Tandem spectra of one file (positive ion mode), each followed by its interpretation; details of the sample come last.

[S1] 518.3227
>30%: 104.1071 [C5H14NO+]
5-30%: 86.0965 [C5H12N+] 105.1105 146.9822 [C2H5NaO4P+] 313.2744 [C19H37O3+] 459.2485 [C21H41NaO7P+ loss of C3H9N] 460.2528
<5%: 518.3224 [C24H50NNaO7P+ precursor]
Interpretation: Lipid LPC 16:0 (C24H50NO7P, [M+Na]+), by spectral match. Class: lysophosphatidylcholine. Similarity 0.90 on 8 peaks. RT 5.3 min.

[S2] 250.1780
>30%: 250.1778 [C13H25NNaO2+ precursor]
5-30%: 59.0496 [C3H7O+ loss of C10H18NNaO] 67.0546 [C5H7+ loss of C8H18NNaO2] 81.0701 [C6H9+ loss of C7H16NNaO2] 87.0440 [C4H7O2+ loss of C9H18NNa] 91.8877 93.0700 [C7H9+ loss of C6H16NNaO2] 95.0857 [C7H11+ loss of C6H14NNaO2] 105.0703 [C8H9+ loss of C5H16NNaO2] 109.1014 [C8H13+ loss of C5H12NNaO2] 121.1015 [C9H13+ loss of C4H12NNaO2] 133.1016 [C10H13+ loss of C3H12NNaO2] 135.1176 [C10H15+ loss of C3H10NNaO2] 145.1017 [C11H13+ loss of C2H12NNaO2]
Interpretation: The ion is C13H25NNaO2+. Another ion of the same compound would help confirm this. RT 5.3 min.

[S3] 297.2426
>30%: 69.0703 [C5H9+] 81.0702 [C6H9+] 95.0856 [C7H11+] 109.1014 [C8H13+ loss of C10H20O3] 121.1014 [C9H13+ loss of C9H20O3] 279.2321 [C18H31O2+ loss of H2O]
5-30%: 57.0705 [C4H9+] 71.0860 [C5H11+] 83.0858 [C6H11+] 107.0860 [C8H11+ loss of C10H22O3] 123.1173 [C9H15+ loss of C9H18O3] 137.0969 [C9H13O+ loss of C9H20O2] 137.1331 [C10H17+ loss of C8H16O3] 233.2272 [C17H29+ loss of CH2O2 + H2O]
Interpretation: Formula only (level 4): ion C18H33O3+; adduct uncertain. RT 5.4 min.

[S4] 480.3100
>30%: 104.1071 165.0912 [C10H13O2+] 339.2895 [C21H39O3+ loss of C2H8NO4P]
5-30%: 62.0605 [C2H8NO+] 81.0701 [C6H9+] 95.0855 [C7H11+] 109.1014 [C8H13+] 110.0602 [C6H8NO+] 145.1013 [C11H13+] 147.1172 [C11H15+] 166.0946 191.1071 [C12H15O2+] 309.2577 325.2524
Interpretation: Level 3: LPE 18:1 | C23H46NO7P | [M+H]+. RT 5.4 min.

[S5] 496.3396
>30%: 104.1071 [C5H14NO+] 184.0738 [C5H15NO4P+] 378.1867
5-30%: 60.0813 [C3H10N+] 81.0701 [C6H9+] 86.0965 [C5H12N+] 165.0911 [C10H13O2+] 185.0771 278.1339 299.2583 [C18H35O3+ loss of C6H16NO4P] 336.1392 379.1903 404.1656 496.3427 [C24H51NO7P+ precursor]
Interpretation: Fragments are those of a lysophosphatidylcholine. Mass fits LPC 16:0, C24H50NO7P, as [M+H]+. RT 5.4 min.

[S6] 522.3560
>30%: 104.1071 [C5H14NO+] 184.0738 [C5H15NO4P+]
5-30%: 60.0813 [C3H10N+] 86.0966 [C5H12N+] 105.1105 125.0001 [C2H6O4P+] 185.0772
<5%: 522.3578 [C26H53NO7P+ precursor]
Interpretation: Fragments are those of a lysophosphatidylcholine. Mass fits LPC 18:1, C26H52NO7P, as [M+H]+. RT 5.4 min.

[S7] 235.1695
>30%: 235.1693 [C15H23O2+ precursor]
5-30%: 57.0704 [C4H9+ loss of C11H14O2] 179.1069 [C11H15O2+ loss of C4H8]
<5%: 69.0702 [C5H9+ loss of C10H14O2] 81.0701 [C6H9+ loss of C9H14O2] 95.0857 [C7H11+ loss of C8H12O2] 97.0649 [C6H9O+ loss of C9H14O] 119.0856 [C9H11+ loss of C6H12O2] 125.0962 [C8H13O+ loss of C7H10O] 133.1013 [C10H13+ loss of C5H10O2] 161.1326 [C12H17+ loss of C3H6O2] 172.9779 180.1102 189.1643 [C14H21+ loss of CH2O2]
Interpretation: The ion is C15H23O2+. RT 5.4 min.

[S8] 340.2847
>30%: 81.0701 [C6H9+] 95.0856 [C7H11+] 107.0857 [C8H11+] 109.1014 [C8H13+] 121.1015 [C9H13+] 123.1170 [C9H15+] 135.1171 [C10H15+] 149.1328 [C11H17+ loss of C9H21NO3] 163.1482 [C12H19+ loss of C8H19NO3] 191.1799 [C14H23+ loss of C6H15NO3] 269.2265 [C20H29+ loss of H9NO3]
5-30%: 93.0700 [C7H9+] 287.2372 [C20H31O+ loss of 2 H2O + NH3] 305.2480 [C20H33O2+ loss of H2O + NH3]
Interpretation: The ion is C20H38NO3+. RT 5.5 min.
